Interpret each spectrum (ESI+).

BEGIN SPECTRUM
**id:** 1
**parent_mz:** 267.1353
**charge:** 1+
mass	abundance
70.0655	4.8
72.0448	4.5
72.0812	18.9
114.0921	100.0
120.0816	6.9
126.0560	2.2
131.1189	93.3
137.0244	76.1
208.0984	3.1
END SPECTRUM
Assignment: Likely formula C13H18N2O4 ([M+H]+, ion C13H19N2O4+). Class: Benzene and substituted derivatives. Retention time: 3.8 min.
Chance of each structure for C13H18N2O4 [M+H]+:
21% CC(=O)NCCCCNC(=O)c1cccc(O)c1O (in silico)
79% none of these
Annotated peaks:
70.0655 C4H8N+
72.0448 C3H6NO+
72.0812 C4H10N+
114.0921 C6H12NO+
120.0816 C8H10N+
131.1189 C6H15N2O+

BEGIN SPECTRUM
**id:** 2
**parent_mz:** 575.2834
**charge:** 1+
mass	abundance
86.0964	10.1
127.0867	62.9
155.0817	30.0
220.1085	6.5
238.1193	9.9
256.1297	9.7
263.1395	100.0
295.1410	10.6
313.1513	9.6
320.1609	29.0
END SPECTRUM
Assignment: Likely formula C27H38N6O8 ([M+H]+, ion C27H39N6O8+). Class: Polypeptides. Retention time: 3.8 min.
Chance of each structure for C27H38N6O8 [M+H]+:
16% CC(O)C(NC(=O)C1CCCN1C(=O)CN)C(=O)NCC(=O)N1CCCC1C(=O)NC(Cc1ccccc1)C(=O)O (in silico)
84% none of these
Annotated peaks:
86.0964 C5H12N+
127.0867 C6H11N2O+
155.0817 C7H11N2O2+
220.1085 C11H14N3O2+
238.1193 C11H16N3O3+
256.1297 C11H18N3O4+
263.1395 C14H19N2O3+
295.1410 C13H19N4O4+
313.1513 C13H21N4O5+
320.1609 C16H22N3O4+

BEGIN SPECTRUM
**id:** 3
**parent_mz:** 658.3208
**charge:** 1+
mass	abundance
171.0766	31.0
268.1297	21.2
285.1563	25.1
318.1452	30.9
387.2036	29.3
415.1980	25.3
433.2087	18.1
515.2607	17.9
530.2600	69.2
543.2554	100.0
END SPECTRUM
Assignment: Likely formula C31H43N7O9 ([M+H]+, ion C31H44N7O9+). Class: Polypeptides. Retention time: 3.8 min.
Annotated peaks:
171.0766 C7H11N2O3+
285.1563 C12H21N4O4+
387.2036 C20H27N4O4+
433.2087 C21H29N4O6+
515.2607 C25H35N6O6+
530.2600 C26H36N5O7+
543.2554 C26H35N6O7+

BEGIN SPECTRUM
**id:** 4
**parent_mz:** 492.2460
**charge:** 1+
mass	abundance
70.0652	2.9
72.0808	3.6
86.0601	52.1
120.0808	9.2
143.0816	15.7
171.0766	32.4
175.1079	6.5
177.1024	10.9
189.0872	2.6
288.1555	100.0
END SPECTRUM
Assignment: Likely formula C23H33N5O7 ([M+H]+, ion C23H34N5O7+). Class: Carboxylic acids and derivatives. Retention time: 3.7 min.
Chance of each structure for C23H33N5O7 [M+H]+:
20% CC(C)C(NC(=O)CNC(=O)C1CC(O)CN1C(=O)C(Cc1ccccc1)NC(=O)CN)C(=O)O (in silico)
80% none of these
Annotated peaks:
86.0601 C4H8NO+
120.0808 C8H10N+
143.0816 C6H11N2O2+
171.0766 C7H11N2O3+
175.1079 C7H15N2O3+
177.1024 C10H13N2O+
288.1555 C12H22N3O5+

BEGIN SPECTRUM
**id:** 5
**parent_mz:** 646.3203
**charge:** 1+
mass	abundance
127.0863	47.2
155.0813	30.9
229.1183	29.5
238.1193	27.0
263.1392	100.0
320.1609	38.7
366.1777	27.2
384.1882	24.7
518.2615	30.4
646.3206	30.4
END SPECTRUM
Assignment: Likely formula C30H43N7O9 ([M+H]+, ion C30H44N7O9+). Class: Polypeptides. Retention time: 3.9 min.
Chance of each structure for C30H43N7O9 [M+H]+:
11% CC(N)C(=O)NCC(=O)N1CCCC1C(=O)NC(C(=O)NCC(=O)N1CCCC1C(=O)NC(Cc1ccccc1)C(=O)O)C(C)O (in silico)
89% none of these
Annotated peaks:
127.0863 C6H11N2O+
155.0813 C7H11N2O2+
229.1183 C10H17N2O4+
238.1193 C11H16N3O3+
263.1392 C14H19N2O3+
366.1777 C16H24N5O5+
384.1882 C16H26N5O6+
518.2615 C25H36N5O7+
646.3206 C30H44N7O9+ (precursor)

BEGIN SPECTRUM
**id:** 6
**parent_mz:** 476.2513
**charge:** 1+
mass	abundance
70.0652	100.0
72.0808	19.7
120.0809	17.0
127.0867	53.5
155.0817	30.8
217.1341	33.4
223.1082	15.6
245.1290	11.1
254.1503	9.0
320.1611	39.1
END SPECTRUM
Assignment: Likely formula C23H33N5O6 ([M+H]+, ion C23H34N5O6+). Class: Polypeptides. Retention time: 3.9 min.
Chance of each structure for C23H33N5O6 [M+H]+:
18% CC(C)C(NC(=O)CN)C(=O)N1CCCC1C(=O)NCC(=O)NC(Cc1ccccc1)C(=O)O (in silico)
82% none of these
Annotated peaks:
70.0652 C4H8N+
72.0808 C4H10N+
120.0809 C8H10N+
127.0867 C6H11N2O+
155.0817 C7H11N2O2+
217.1341 C13H17N2O+
223.1082 C11H15N2O3+
245.1290 C14H17N2O2+
254.1503 C12H20N3O3+
320.1611 C16H22N3O4+

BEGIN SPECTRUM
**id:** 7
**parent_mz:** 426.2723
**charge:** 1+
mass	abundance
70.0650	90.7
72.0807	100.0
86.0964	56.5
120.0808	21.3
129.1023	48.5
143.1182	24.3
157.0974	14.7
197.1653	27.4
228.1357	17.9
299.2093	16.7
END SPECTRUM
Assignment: Likely formula C20H35N5O5 ([M+H]+, ion C20H36N5O5+). Class: Carboxylic acids and derivatives. Retention time: 3.8 min.
Annotated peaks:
70.0650 C4H8N+
72.0807 C4H10N+
86.0964 C5H12N+
120.0808 C8H10N+
129.1023 C6H13N2O+
143.1182 C7H15N2O+
157.0974 C7H13N2O2+
197.1653 C11H21N2O+

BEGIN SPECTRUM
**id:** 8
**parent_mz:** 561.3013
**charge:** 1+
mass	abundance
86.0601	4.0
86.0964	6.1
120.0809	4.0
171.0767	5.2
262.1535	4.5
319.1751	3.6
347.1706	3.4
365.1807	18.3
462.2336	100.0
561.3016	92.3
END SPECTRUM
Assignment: Likely formula C25H42N6O7 ([M+Na]+, ion C25H42N6NaO7+). Class: Polypeptides. Retention time: 3.7 min.
Chance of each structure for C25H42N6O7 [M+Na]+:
12% CCC(C)C(NC(=O)C1CCCN1C(=O)CN)C(=O)NCC(=O)N1CCCC1C(=O)NC(C(=O)O)C(C)C
3% CC(C)CC(NC(=O)C1CCCN1C(=O)CN)C(=O)NCC(=O)N1CCCC1C(=O)NC(C(=O)O)C(C)C (in silico)
85% none of these
Annotated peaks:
86.0601 C4H8NO+
86.0964 C5H12N+
120.0809 C8H10N+
171.0767 C7H11N2O3+
561.3016 C25H42N6NaO7+ (precursor)

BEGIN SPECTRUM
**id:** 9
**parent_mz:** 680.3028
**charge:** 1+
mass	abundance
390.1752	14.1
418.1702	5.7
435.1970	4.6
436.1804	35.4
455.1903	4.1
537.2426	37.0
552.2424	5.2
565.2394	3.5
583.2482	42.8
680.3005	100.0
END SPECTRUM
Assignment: Likely formula C31H43N7O9 ([M+Na]+, ion C31H43N7NaO9+). Class: Polypeptides. Another ion of the same compound would help confirm this. Retention time: 3.8 min.
Annotated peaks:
418.1702 C17H25N5NaO6+
537.2426 C25H34N6NaO6+
583.2482 C26H36N6NaO8+ loss of C5H7NO
680.3005 C31H43N7NaO9+ (precursor)

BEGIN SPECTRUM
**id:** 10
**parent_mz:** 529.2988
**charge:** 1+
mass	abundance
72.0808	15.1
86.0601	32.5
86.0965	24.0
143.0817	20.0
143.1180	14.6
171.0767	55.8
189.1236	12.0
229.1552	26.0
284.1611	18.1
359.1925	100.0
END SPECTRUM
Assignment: Likely formula C23H40N6O8 ([M+H]+, ion C23H41N6O8+). Retention time: 3.7 min.
Annotated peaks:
72.0808 C4H10N+
86.0601 C4H8NO+
86.0965 C5H12N+
143.0817 C6H11N2O2+
143.1180 C7H15N2O+
171.0767 C7H11N2O3+
189.1236 C8H17N2O3+
229.1552 C11H21N2O3+
284.1611 C13H22N3O4+
359.1925 C15H27N4O6+

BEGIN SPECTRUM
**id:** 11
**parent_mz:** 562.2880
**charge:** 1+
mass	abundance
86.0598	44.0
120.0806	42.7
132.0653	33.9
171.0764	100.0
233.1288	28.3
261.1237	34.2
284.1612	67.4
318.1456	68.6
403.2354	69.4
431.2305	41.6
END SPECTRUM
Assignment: Likely formula C27H39N5O8 ([M+H]+, ion C27H40N5O8+). Class: Carboxylic acids and derivatives. Retention time: 3.9 min.
Annotated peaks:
86.0598 C4H8NO+
120.0806 C8H10N+
132.0653 C5H10NO3+
171.0764 C7H11N2O3+
233.1288 C13H17N2O2+
261.1237 C14H17N2O3+
284.1612 C13H22N3O4+
318.1456 C16H20N3O4+

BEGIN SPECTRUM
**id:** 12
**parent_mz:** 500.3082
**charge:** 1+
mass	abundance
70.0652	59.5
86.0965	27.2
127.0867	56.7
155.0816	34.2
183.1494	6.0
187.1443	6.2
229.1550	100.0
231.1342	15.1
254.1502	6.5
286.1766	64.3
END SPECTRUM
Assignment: Likely formula C23H41N5O7 ([M+H]+, ion C23H42N5O7+). Class: Polypeptides. Retention time: 3.7 min.
Annotated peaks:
70.0652 C4H8N+
86.0965 C5H12N+
127.0867 C6H11N2O+
155.0816 C7H11N2O2+
183.1494 C10H19N2O+
187.1443 C9H19N2O2+
229.1550 C11H21N2O3+
231.1342 C10H19N2O4+
254.1502 C12H20N3O3+
286.1766 C13H24N3O4+

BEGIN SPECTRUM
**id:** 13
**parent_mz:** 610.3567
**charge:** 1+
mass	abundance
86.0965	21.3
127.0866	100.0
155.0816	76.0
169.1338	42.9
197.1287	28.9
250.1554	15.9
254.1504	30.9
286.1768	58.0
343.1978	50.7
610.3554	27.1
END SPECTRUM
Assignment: Likely formula C28H47N7O8 ([M+H]+, ion C28H48N7O8+). Class: Polypeptides. Retention time: 3.9 min.
Annotated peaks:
86.0965 C5H12N+
127.0866 C6H11N2O+
155.0816 C7H11N2O2+
169.1338 C9H17N2O+
197.1287 C10H17N2O2+
250.1554 C13H20N3O2+
254.1504 C12H20N3O3+
343.1978 C15H27N4O5+
610.3554 C28H48N7O8+ (precursor)

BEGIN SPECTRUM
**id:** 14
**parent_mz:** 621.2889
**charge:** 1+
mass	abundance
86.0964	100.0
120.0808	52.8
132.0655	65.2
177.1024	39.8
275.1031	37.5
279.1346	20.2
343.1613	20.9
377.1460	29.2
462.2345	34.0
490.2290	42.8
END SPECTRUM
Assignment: Likely formula C28H40N6O10 ([M+H]+, ion C28H41N6O10+). Retention time: 3.8 min.
Annotated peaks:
86.0964 C5H12N+
120.0808 C8H10N+
132.0655 C5H10NO3+
177.1024 C10H13N2O+
377.1460 C17H21N4O6+
490.2290 C23H32N5O7+

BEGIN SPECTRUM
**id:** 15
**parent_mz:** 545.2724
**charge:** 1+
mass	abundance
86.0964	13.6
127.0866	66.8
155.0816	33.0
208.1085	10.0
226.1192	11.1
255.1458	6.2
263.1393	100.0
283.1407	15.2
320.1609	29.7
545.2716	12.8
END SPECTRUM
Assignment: Likely formula C26H36N6O7 ([M+H]+, ion C26H37N6O7+). Class: Polypeptides. Retention time: 3.8 min.
Chance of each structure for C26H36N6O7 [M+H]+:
19% CC(NC(=O)C1CCCN1C(=O)CN)C(=O)NCC(=O)N1CCCC1C(=O)NC(Cc1ccccc1)C(=O)O (in silico)
81% none of these
Annotated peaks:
86.0964 C5H12N+
127.0866 C6H11N2O+
155.0816 C7H11N2O2+
208.1085 C10H14N3O2+
226.1192 C10H16N3O3+
255.1458 C11H19N4O3+
263.1393 C14H19N2O3+
283.1407 C12H19N4O4+
320.1609 C16H22N3O4+
545.2716 C26H37N6O7+ (precursor)

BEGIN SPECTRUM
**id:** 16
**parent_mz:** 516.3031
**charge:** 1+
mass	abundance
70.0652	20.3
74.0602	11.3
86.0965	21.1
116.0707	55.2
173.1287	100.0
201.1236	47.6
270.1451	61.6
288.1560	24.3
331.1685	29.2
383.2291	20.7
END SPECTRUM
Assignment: Likely formula C23H41N5O8 ([M+H]+, ion C23H42N5O8+). Retention time: 3.9 min.
Chance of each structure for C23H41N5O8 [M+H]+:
7% CC(C)CC(NC(=O)C(N)CO)C(=O)NC(CO)C(=O)NC(CC(C)C)C(=O)N1CCCC1C(=O)O
4% CCC(C)C(NC(=O)C(CO)NC(=O)C(NC(=O)C(N)C(C)O)C(C)C)C(=O)N1CCCC1C(=O)O (in silico)
3% CC(C)CC(NC(=O)C(CO)NC(=O)C(NC(=O)C(N)C(C)O)C(C)C)C(=O)N1CCCC1C(=O)O (in silico)
86% none of these
Annotated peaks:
70.0652 C4H8N+
74.0602 C3H8NO+
86.0965 C5H12N+
116.0707 C5H10NO2+
173.1287 C8H17N2O2+
201.1236 C9H17N2O3+
270.1451 C12H20N3O4+
288.1560 C12H22N3O5+
383.2291 C18H31N4O5+

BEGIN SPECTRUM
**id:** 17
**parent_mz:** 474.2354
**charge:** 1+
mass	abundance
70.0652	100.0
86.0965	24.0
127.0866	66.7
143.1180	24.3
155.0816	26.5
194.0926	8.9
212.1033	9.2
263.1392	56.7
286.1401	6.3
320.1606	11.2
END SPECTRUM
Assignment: Likely formula C23H31N5O6 ([M+H]+, ion C23H32N5O6+). Class: Polypeptides. Retention time: 3.9 min.
Chance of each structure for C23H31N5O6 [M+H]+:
19% NCC(=O)N1CCCC1C(=O)NCC(=O)N1CCCC1C(=O)NC(Cc1ccccc1)C(=O)O (in silico)
81% none of these
Annotated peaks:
70.0652 C4H8N+
86.0965 C5H12N+
127.0866 C6H11N2O+
143.1180 C7H15N2O+
155.0816 C7H11N2O2+
194.0926 C9H12N3O2+
212.1033 C9H14N3O3+
263.1392 C14H19N2O3+
286.1401 C12H20N3O5+
320.1606 C16H22N3O4+

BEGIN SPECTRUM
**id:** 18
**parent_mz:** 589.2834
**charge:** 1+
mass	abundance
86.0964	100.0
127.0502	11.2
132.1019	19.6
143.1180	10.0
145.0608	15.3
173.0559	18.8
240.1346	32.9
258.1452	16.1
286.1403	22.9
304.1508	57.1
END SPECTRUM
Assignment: Likely formula C24H40N6O11 ([M+H]+, ion C24H41N6O11+). Retention time: 3.9 min.
Annotated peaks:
86.0964 C5H12N+
127.0502 C5H7N2O2+
132.1019 C6H14NO2+
143.1180 C7H15N2O+
145.0608 C5H9N2O3+
173.0559 C6H9N2O4+
240.1346 C11H18N3O3+
258.1452 C11H20N3O4+
286.1403 C12H20N3O5+
304.1508 C12H22N3O6+

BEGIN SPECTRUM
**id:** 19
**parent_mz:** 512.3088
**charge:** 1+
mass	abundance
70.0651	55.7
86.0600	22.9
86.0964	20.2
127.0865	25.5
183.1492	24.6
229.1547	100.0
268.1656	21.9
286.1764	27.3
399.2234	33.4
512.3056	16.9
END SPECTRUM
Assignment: Likely formula C24H41N5O7 ([M+H]+, ion C24H42N5O7+). Class: Polypeptides. Retention time: 3.7 min.
Annotated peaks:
70.0651 C4H8N+
86.0600 C4H8NO+
86.0964 C5H12N+
127.0865 C6H11N2O+
183.1492 C10H19N2O+
229.1547 C11H21N2O3+
268.1656 C13H22N3O3+
286.1764 C13H24N3O4+
399.2234 C18H31N4O6+
512.3056 C24H42N5O7+ (precursor)

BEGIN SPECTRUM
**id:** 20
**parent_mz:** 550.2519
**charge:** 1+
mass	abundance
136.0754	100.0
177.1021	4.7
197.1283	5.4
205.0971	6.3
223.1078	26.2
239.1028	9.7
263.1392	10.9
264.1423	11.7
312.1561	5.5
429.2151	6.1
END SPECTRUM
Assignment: Likely formula C25H35N5O9 ([M+H]+, ion C25H36N5O9+). Class: Polypeptides. Retention time: 3.7 min.
Chance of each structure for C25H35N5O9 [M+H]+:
12% CC(C)CC(NC(=O)C1CCC(=O)N1)C(=O)NC(CO)C(=O)NC(Cc1ccc(O)cc1)C(=O)NCC(=O)O (in silico)
4% CCC(C)C(NC(=O)C1CCC(=O)N1)C(=O)NC(CO)C(=O)NC(Cc1ccc(O)cc1)C(=O)NCC(=O)O (in silico)
84% none of these
Annotated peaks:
136.0754 C8H10NO+
177.1021 C10H13N2O+
197.1283 C10H17N2O2+
205.0971 C11H13N2O2+
223.1078 C11H15N2O3+
239.1028 C11H15N2O4+
263.1392 C14H19N2O3+
312.1561 C14H22N3O5+

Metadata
Species: Burkholderia
Mass spectrometer: Orbitrap ID-X
Study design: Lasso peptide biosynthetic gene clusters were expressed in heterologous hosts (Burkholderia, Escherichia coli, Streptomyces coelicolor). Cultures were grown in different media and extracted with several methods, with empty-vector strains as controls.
Extract: methanol pellet extraction
Method: Orbitrap ID-X LC-MS/MS
Medium: 2S4G
Data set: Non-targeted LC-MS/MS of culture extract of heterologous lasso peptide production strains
